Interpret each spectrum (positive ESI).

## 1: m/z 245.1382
strong (>30%): 97.1011 [C7H13+] 125.0960 [C8H13O+] 189.1120 [C9H17O4+ (loss of C3H4O)] 245.1379 [C12H21O5+ precursor]
medium (5-30%): 55.0545 [C4H7+] 57.0338 [C3H5O+] 67.0543 [C5H7+] 69.0335 [C4H5O+] 81.0699 [C6H9+] 83.0854 [C6H11+] 107.0855 [C8H11+] 135.0804 [C9H11O+] 143.1066 153.0908 [C9H13O2+ (loss of C3H8O3)] 171.1014 [C9H15O3+ (loss of C3H6O2)] 183.1743 227.1272
weak (<5%): 69.0699 [C5H9+] 79.0542 [C6H7+] 93.0698 [C7H9+] 98.1045 109.1011 [C8H13+] 111.0803 [C7H11O+] 126.0994 184.1779 190.1155 226.1799
What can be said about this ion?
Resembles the [M+H]+ spectrum of Diethyl 2-methyl-3-oxosuccinate (CCOC(=O)C(=O)C(C)C(=O)OCC, m/z 203.0914); the precursor differs by +C3H6. Formula C12H20O5, [M+H]+. The formula is firmer than the structure. RT = 4.8 min

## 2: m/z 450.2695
strong (>30%): 125.0960 [C8H13O+] 189.1120 [C9H17O4+] 227.1275 [C12H19O4+] 245.1381 [C12H21O5+] 415.2322 [C21H35O8+ (loss of H2O + NH3)]
medium (5-30%): 97.1011 [C7H13+] 107.0854 [C8H11+] 171.1014 [C9H15O3+] 228.1311 246.1416 397.2217 [C21H33O7+ (loss of 2 H2O + NH3)] 416.2358
weak (<5%): 55.0544 67.0543 83.0854 [C6H11+] 135.0803 143.1066 153.0909 190.1155 398.2249
Which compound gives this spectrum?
Tentative composition C21H40NO9+. RT = 4.8 min

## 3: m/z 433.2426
strong (>30%): 97.1011 [C7H13+] 125.0960 [C8H13O+] 189.1120 [C9H17O4+] 227.1275 [C12H19O4+] 245.1381 [C12H21O5+] 415.2323 [C21H35O8+ (loss of H2O)]
medium (5-30%): 55.0544 [C4H7+] 67.0543 [C5H7+] 83.0854 [C6H11+] 107.0854 [C8H11+] 135.0803 [C9H11O+] 153.0909 [C9H13O2+] 171.1014 [C9H15O3+] 228.1309 246.1416 397.2216 [C21H33O7+ (loss of 2 H2O)] 416.2360
weak (<5%): 57.0337 69.0335 69.0699 79.0542 81.0698 93.0698 109.1012 111.0804 126.0993 143.1065 [C8H15O2+] 190.1155 398.2247
What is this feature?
Tentative composition C21H37O9+. RT = 4.8 min

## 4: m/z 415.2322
strong (>30%): 97.1011 [C7H13+] 125.0960 [C8H13O+] 189.1120 [C9H17O4+] 227.1275 [C12H19O4+] 415.2324 [C21H35O8+ precursor]
medium (5-30%): 55.0545 [C4H7+] 67.0543 [C5H7+] 69.0335 [C4H5O+] 81.0699 [C6H9+] 83.0854 [C6H11+] 107.0854 [C8H11+] 126.0993 135.0803 [C9H11O+] 143.1065 [C8H15O2+] 153.0908 [C9H13O2+] 171.1013 [C9H15O3+] 397.2217 [C21H33O7+ (loss of H2O)]
weak (<5%): 69.0699 79.0542 [C6H7+] 83.0491 93.0698 [C7H9+] 98.1044 109.1010 111.0804 190.1154 228.1309 245.1381
Which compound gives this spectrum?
The ion is C21H35O8+. Estimated probability 0.94. RT = 4.8 min

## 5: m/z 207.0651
strong (>30%): 207.0650 [C11H11O4+ precursor]
medium (5-30%): 84.9596 119.0491 [C8H7O+ (loss of C3H4O3)] 143.9967 147.0439 [C9H7O2+ (loss of C2H4O2)] 151.0752 [C9H11O2+ (loss of C2O2)] 164.0466 [C9H8O3+•] 179.0701 [C10H11O3+ (loss of CO)] 192.0416 [C10H8O4+•]
weak (<5%): 73.0648 91.0541 [C7H7+] 93.0698 [C7H9+] 95.0491 [C6H7O+] 99.0440 [C5H7O2+] 102.9702 105.0699 [C8H9+] 109.0648 [C7H9O+ (loss of C4H2O3)] 120.9807 121.0646 [C8H9O+ (loss of C3H2O3)] 123.0439 [C7H7O2+ (loss of C4H4O2)] 123.0803 [C8H11O+ (loss of C3O3)] 125.9862 133.0647 [C9H9O+ (loss of C2H2O3)] 136.0518 [C8H8O2+•] 137.0601 [C8H9O2+ (loss of C3H2O2)] 147.1165 149.0231 [C8H5O3+ (loss of C3H6O)] 149.0596 [C9H9O2+ (loss of C2H2O2)] 149.0960 161.0596 [C10H9O2+ (loss of CH2O2)] 167.0127 174.0312 [C10H6O3+•] 177.0543 [C10H9O3+ (loss of CH2O)] 180.0737 189.0545 [C11H9O3+ (loss of H2O)] 189.1271
Identity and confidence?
The ion is C11H11O4+. Estimated probability 1.00. RT = 4.8 min

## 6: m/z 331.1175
strong (>30%): 331.1173 [C18H19O6+ precursor]
medium (5-30%): 81.0698 [C6H9+] 127.0753 [C7H11O2+] 137.0595 [C8H9O2+] 149.0597 [C9H9O2+] 183.0802 [C13H11O+] 189.1118 203.1065 [C13H15O2+] 211.0753 [C14H11O2+] 271.0962 [C16H15O4+ (loss of C2H4O2)]
weak (<5%): 85.0647 [C5H9O+] 93.0698 [C7H9+] 95.0854 [C7H11+] 99.0440 [C5H7O2+] 107.0856 [C8H11+] 109.0650 [C7H9O+] 115.0861 121.1007 [C9H13+] 125.0957 [C8H13O+] 160.0965 165.0697 [C13H9+] 181.0641 [C13H9O+] 210.0672 [C14H10O2+•] 225.0906 [C15H13O2+] 228.0778 [C14H12O3+•] 238.0619 [C15H10O3+•] 239.0697 [C15H11O3+ (loss of C3H8O3)] 243.1019 [C15H15O3+ (loss of C3H4O3)] 253.0860 [C16H13O3+ (loss of C2H6O3)] 256.0730 [C15H12O4+•] 272.1033 [C16H16O4+•] 288.0988 [C16H16O5+•] 299.0919 [C17H15O5+ (loss of CH4O)] 312.2171 313.2168 316.0929 [C17H16O6+•]
Best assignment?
Tentative composition C18H19O6+. Estimated probability 0.81. RT = 4.8 min

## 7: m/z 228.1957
strong (>30%): 67.0543 [C5H7+] 81.0699 [C6H9+] 83.0855 [C6H11+] 95.0855 [C7H11+] 97.1011 [C7H13+] 109.1011 [C8H13+] 175.1480 [C13H19+ (loss of 2 H2O + NH3)] 193.1586 [C13H21O+ (loss of H2O + NH3)]
medium (5-30%): 55.0545 [C4H7+] 69.0699 [C5H9+] 71.0491 [C4H7O+] 85.0648 [C5H9O+] 91.0540 [C7H7+] 93.0698 [C7H9+] 97.0647 [C6H9O+] 99.0804 [C6H11O+] 105.0698 [C8H9+] 107.0854 [C8H11+] 111.0804 [C7H11O+] 111.1167 [C8H15+] 119.0855 [C9H11+] 121.1010 [C9H13+] 123.0804 [C8H11O+] 123.1167 [C9H15+] 125.0960 [C8H13O+] 133.1011 [C10H13+ (loss of C3H13NO2)] 135.1166 [C10H15+ (loss of C3H11NO2)] 137.0960 147.1167 [C11H15+ (loss of C2H11NO2)] 149.1323 [C11H17+ (loss of C2H9NO2)] 151.1117 [C10H15O+ (loss of C3H11NO)] 151.1481 [C11H19+ (loss of C2H7NO2)] 193.1224 211.1329 211.1688 [C13H23O2+ (loss of NH3)] 228.1959 [C13H26NO2+ precursor]
Best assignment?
The ion is C13H26NO2+. Likely class: Fatty Acyls. Estimated probability 1.00. RT = 4.9 min

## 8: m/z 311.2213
strong (>30%): 275.2002 [C18H27O2+ (loss of 2 H2O)] 293.2107 [C18H29O3+ (loss of H2O)] 311.2206 [C18H31O4+ precursor]
medium (5-30%): 55.0545 [C4H7+] 67.0543 [C5H7+] 71.0855 [C5H11+] 81.0698 [C6H9+] 83.0855 [C6H11+] 93.0699 [C7H9+] 95.0491 [C6H7O+] 95.0855 [C7H11+] 97.1011 [C7H13+] 99.0804 [C6H11O+] 107.0855 [C8H11+] 109.1011 [C8H13+] 111.0803 [C7H11O+] 119.0855 [C9H11+] 121.1011 [C9H13+] 123.0804 [C8H11O+] 125.0961 [C8H13O+] 133.1012 [C10H13+] 135.1167 [C10H15+] 137.0961 [C9H13O+] 139.1117 [C9H15O+] 149.0959 [C10H13O+] 151.1115 [C10H15O+] 155.1066 [C9H15O2+] 159.1168 [C12H15+] 163.1115 [C11H15O+] 165.1273 [C11H17O+] 177.1272 [C12H17O+] 189.1118 [C9H17O4+] 195.1378 [C12H19O2+] 223.1327 [C13H19O3+ (loss of C5H12O)] 257.1895 [C18H25O+ (loss of 3 H2O)] 294.2138
Annotation?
The ion is C18H31O4+. Estimated probability 1.00. RT = 4.9 min

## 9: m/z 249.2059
strong (>30%): 59.0494 [C3H7O+]
medium (5-30%): 57.0702 [C4H9+] 91.0542 [C7H7+] 115.1117 [C7H15O+]
weak (<5%): 81.0699 107.0490 107.0855 117.0909 121.1011 135.0803 156.1747 173.1535 231.1387
What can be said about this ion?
C13H29O4+; most likely C13H28O4 as [M+H]+. No structure assigned. Likely class: Organooxygen compounds. Estimated probability 0.98. RT = 4.9 min

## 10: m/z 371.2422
strong (>30%): 67.0544 [C5H7+] 81.0699 [C6H9+] 97.1012 [C7H13+] 109.1012 [C8H13+] 125.0961 [C8H13O+] 173.1172 [C9H17O3+] 229.1432 [C12H21O4+] 371.2446 [C20H35O6+ precursor]
medium (5-30%): 55.0545 [C4H7+] 59.0494 [C3H7O+] 69.0700 [C5H9+] 71.0491 [C4H7O+] 79.0543 [C6H7+] 83.0491 [C5H7O+] 83.0855 [C6H11+] 85.0649 [C5H9O+] 89.0596 [C4H9O2+] 93.0699 [C7H9+] 95.0855 [C7H11+] 99.0442 [C5H7O2+] 107.0856 [C8H11+] 109.0647 [C7H9O+] 111.0806 [C7H11O+] 119.0858 [C9H11+] 121.1009 [C9H13+] 123.0805 [C8H11O+] 133.1012 [C10H13+] 135.0803 [C9H11O+] 137.0960 [C9H13O+] 143.1069 [C8H15O2+] 155.1064 [C9H15O2+] 167.0702 [C9H11O3+] 189.1126 [C9H17O4+] 199.1328 [C11H19O3+] 216.1231 353.2339
What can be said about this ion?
C20H35O6+; most likely C20H34O6 as [M+H]+. No structure assigned. Estimated probability 0.80. RT = 5.0 min

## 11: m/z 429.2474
strong (>30%): 97.1012 [C7H13+] 121.1011 [C9H13+] 125.0961 [C8H13O+] 139.1117 [C9H15O+] 189.1121 [C9H17O4+] 203.1276 [C10H19O4+] 429.2493 [C22H37O8+ precursor]
medium (5-30%): 55.0545 [C4H7+] 59.0495 [C3H7O+] 67.0543 [C5H7+] 69.0335 [C4H5O+] 69.0700 [C5H9+] 79.0544 [C6H7+] 81.0699 [C6H9+] 83.0490 [C5H7O+] 83.0855 [C6H11+] 85.0648 [C5H9O+] 93.0698 [C7H9+] 95.0854 [C7H11+] 97.0648 [C6H9O+] 99.0440 [C5H7O2+] 107.0854 [C8H11+] 109.0646 [C7H9O+] 109.1014 [C8H13+] 111.0804 [C7H11O+] 111.1168 [C8H15+] 123.0804 [C8H11O+] 135.0803 [C9H11O+] 143.1067 [C8H15O2+] 149.0959 [C10H13O+] 153.0910 [C9H13O2+] 167.1068 [C10H15O2+] 227.1277 [C12H19O4+] 241.1431 [C13H21O4+] 260.1129 411.2380 [C22H35O7+ (loss of H2O)]
Identity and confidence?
The ion is C22H37O8+. Estimated probability 0.98. RT = 5.0 min

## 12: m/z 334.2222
strong (>30%): 101.0597 [C5H9O2+] 111.0440 [C6H7O2+] 129.0545 [C6H9O3+] 135.1167 [C10H15+] 147.0651 [C6H11O4+] 153.1273 [C10H17O+] 171.1378 [C10H19O2+] 281.1745 [C16H25O4+ (loss of 2 H2O + NH3)] 299.1851 [C16H27O5+ (loss of H2O + NH3)]
medium (5-30%): 55.0545 [C4H7+] 69.0699 [C5H9+] 81.0698 [C6H9+] 83.0491 [C5H7O+] 83.0855 [C6H11+] 93.0699 [C7H9+] 95.0855 [C7H11+] 97.0648 [C6H9O+] 107.0855 [C8H11+] 109.1011 [C8H13+] 172.1413 300.1881 317.1960 [C16H29O6+ (loss of NH3)]
weak (<5%): 57.0700 67.0544 71.0491 85.0647 99.0439 [C5H7O2+] 111.0804 [C7H11O+] 111.1165 130.0581 133.1018 136.1201 148.0683 154.1307 282.1780 315.1946
Annotation?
C16H32NO6+; most likely C16H28O6 as [M+NH4]+. No structure assigned. Estimated probability 0.99. RT = 5.1 min.
Structure candidates for C16H28O6 [M+NH4]+, most likely first: O=C(O)CCCCCCCCCOC(=O)CCCCC(=O)O (in silico), p=17%; something else, p=83%

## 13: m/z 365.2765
strong (>30%): 126.0525 [C4H9NNaO2+] 262.2139 [C15H29NNaO+] 307.2716 [C17H36N2NaO+ (loss of C2H2O2)] 365.2770 [C19H38N2NaO3+ precursor]
medium (5-30%): 240.2320 [C15H30NO+]
weak (<5%): 241.2352 263.2170 308.2749 321.2874
What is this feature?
Lauramidopropyl betaine, CCCCCCCCCCCC(=O)NCCC[N+](C)(C)CC(=O)[O-] or a close isomer (C19H38N2O3, [M+Na]+). Likely class: Carboxylic acids and derivatives. Estimated probability 0.94. RT = 5.1 min.
Structure candidates for C19H38N2O3 [M+Na]+, most likely first: Lauramidopropyl betaine, CCCCCCCCCCCC(=O)NCCC[N+](C)(C)CC(=O)[O-], p=94%; something else, p=6%

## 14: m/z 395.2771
strong (>30%): 125.0961 [C8H13O+]
medium (5-30%): 69.0336 [C4H5O+] 71.0492 [C4H7O+] 81.0698 [C6H9+] 85.0648 [C5H9O+] 93.0699 [C7H9+] 95.0855 [C7H11+] 99.0440 [C5H7O2+] 99.0803 [C6H11O+] 105.0699 [C8H9+] 107.0855 [C8H11+] 109.0648 [C7H9O+] 109.1012 [C8H13+] 119.0856 [C9H11+] 121.1012 [C9H13+] 123.0805 [C8H11O+] 127.0752 [C7H11O2+] 127.1117 [C8H15O+] 133.1010 [C10H13+] 135.0807 [C9H11O+] 145.1013 [C11H13+] 147.1166 [C11H15+] 149.0961 [C10H13O+] 151.1116 [C10H15O+] 155.1067 [C9H15O2+] 163.1116 [C11H15O+] 165.1273 [C11H17O+] 177.0545 [C10H9O3+] 189.1275 [C13H17O+] 193.1589 [C13H21O+] 207.1375 [C13H19O2+] 209.1532 [C13H21O2+] 221.1535 [C14H21O2+] 295.2276 [C18H31O3+] 359.2580 [C23H35O3+ (loss of 2 H2O)] 377.2693 [C23H37O4+ (loss of H2O)]
Best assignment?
The ion is C23H39O5+. Estimated probability 0.98. RT = 5.2 min

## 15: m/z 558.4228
strong (>30%): 59.0494 [C3H7O+] 117.0910 [C6H13O2+]
medium (5-30%): 57.0338 [C3H5O+] 175.1328 [C9H19O3+] 233.1746 [C12H25O4+]
weak (<5%): 99.0805 115.0754 [C6H11O2+] 125.0961 240.2321 291.2166 541.3997
What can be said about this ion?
[M+NH4]+ of C27H56O10: PPG (9), CC(O)COC(C)COC(C)COC(C)COC(C)COC(C)COC(C)COC(C)COC(C)CO. Likely class: Organooxygen compounds. Estimated probability 0.95. RT = 5.2 min.
Structure candidates for C27H56O10 [M+NH4]+, most likely first: PPG (9), CC(O)COC(C)COC(C)COC(C)COC(C)COC(C)COC(C)COC(C)COC(C)CO, p=95%; something else, p=5%

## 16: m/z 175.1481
strong (>30%): 175.1480 [C13H19+ precursor]
medium (5-30%): 81.0699 [C6H9+ (loss of C7H10)] 83.0855 [C6H11+ (loss of C7H8)] 87.0440 95.0855 [C7H11+ (loss of C6H8)] 105.0699 [C8H9+ (loss of C5H10)] 107.0855 [C8H11+ (loss of C5H8)] 119.0855 [C9H11+ (loss of C4H8)] 133.1012 [C10H13+ (loss of C3H6)] 147.1167 [C11H15+ (loss of C2H4)]
weak (<5%): 55.0545 [C4H7+] 59.0493 69.0336 69.0699 [C5H9+] 79.0542 [C6H7+ (loss of C7H12)] 82.0731 88.0216 91.0542 [C7H7+ (loss of C6H12)] 93.0699 [C7H9+ (loss of C6H10)] 111.0804 113.0596 120.0889 125.0024 129.0697 130.0323 131.0855 133.0645 134.0600 134.1046 135.0437 135.0658 135.0805 147.0804 157.0857 157.1012 166.0289
Annotation?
The ion is C13H19+. Estimated probability 1.00. RT = 5.2 min.
Structure candidates for C13H20O [M+H-H2O]+, most likely first: 2,5,5-trimethyl-1,3,6,7-tetrahydronaphthalen-2-ol, CC1(O)CC=C2C(=CCCC2(C)C)C1, p=12%; CC1=CC2=CC(O)CC(C)(C)C2CC1 (in silico), p=3%; something else, p=85%

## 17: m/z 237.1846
strong (>30%): 71.0492 [C4H7O+] 127.1117 [C8H15O+] 133.1011 [C10H13+] 151.1116 [C10H15O+ (loss of C5H10O)] 155.1065 [C9H15O2+ (loss of C6H10)] 237.1847 [C15H25O2+ precursor]
medium (5-30%): 57.0702 [C4H9+] 69.0336 [C4H5O+] 69.0700 [C5H9+] 81.0699 [C6H9+] 93.0698 [C7H9+] 95.0854 [C7H11+] 99.0805 [C6H11O+] 105.0699 [C8H9+] 107.0854 [C8H11+] 109.0648 [C7H9O+] 109.1011 [C8H13+] 119.0854 [C9H11+] 121.1012 [C9H13+] 123.1168 [C9H15+] 125.0960 [C8H13O+] 127.0754 [C7H11O2+] 135.1167 [C10H15+] 139.1121 [C9H15O+ (loss of C6H10O)] 143.1068 [C8H15O2+ (loss of C7H10)] 145.1011 147.1164 [C11H15+ (loss of C4H10O2)] 152.1150 159.1169 [C12H15+ (loss of C3H10O2)] 172.9775 178.1225 191.1428 [C13H19O+ (loss of C2H6O)] 193.0495 201.1638 [C15H21+ (loss of 2 H2O)] 219.1384 219.1741 [C15H23O+ (loss of H2O)]
Annotation?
The ion is C15H25O2+. Estimated probability 1.00. RT = 5.2 min

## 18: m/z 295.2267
strong (>30%): 67.0543 [C5H7+] 81.0699 [C6H9+] 93.0699 [C7H9+] 95.0855 [C7H11+] 99.0804 [C6H11O+] 107.0855 [C8H11+] 109.1011 [C8H13+] 121.1011 [C9H13+] 125.0960 [C8H13O+] 135.1168 [C10H15+] 209.1168 [C12H17O3+ (loss of C6H14)] 277.1803 277.2162 [C18H29O2+ (loss of H2O)] 295.2267 [C18H31O3+ precursor]
medium (5-30%): 55.0545 [C4H7+] 57.0701 [C4H9+] 69.0700 [C5H9+] 71.0855 [C5H11+] 83.0854 [C6H11+] 95.0490 [C6H7O+] 97.1011 [C7H13+] 105.0698 [C8H9+] 109.0648 [C7H9O+] 111.0804 [C7H11O+] 119.0854 [C9H11+] 123.0804 [C8H11O+] 123.1168 [C9H15+] 125.0598 [C7H9O2+] 133.1012 [C10H13+] 137.0961 [C9H13O+] 147.1168 [C11H15+] 149.1324 [C11H17+] 151.1116 [C10H15O+] 153.0910 [C9H13O2+] 165.1272 [C11H17O+] 259.2053 [C18H27O+ (loss of 2 H2O)]
What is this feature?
The ion is C18H31O3+. Estimated probability 1.00. RT = 5.3 min

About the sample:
Source given for the study: built environment
MS platform: Q Exactive
Preparation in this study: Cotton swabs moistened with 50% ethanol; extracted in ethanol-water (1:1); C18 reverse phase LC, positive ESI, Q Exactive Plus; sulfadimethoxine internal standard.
Surface location: door_handle_labOrOffice
Extract: 50% ethanol
Material: metal surface swab
Method: C18 positive ESI Q Exactive Plus
Setting: office building
Project: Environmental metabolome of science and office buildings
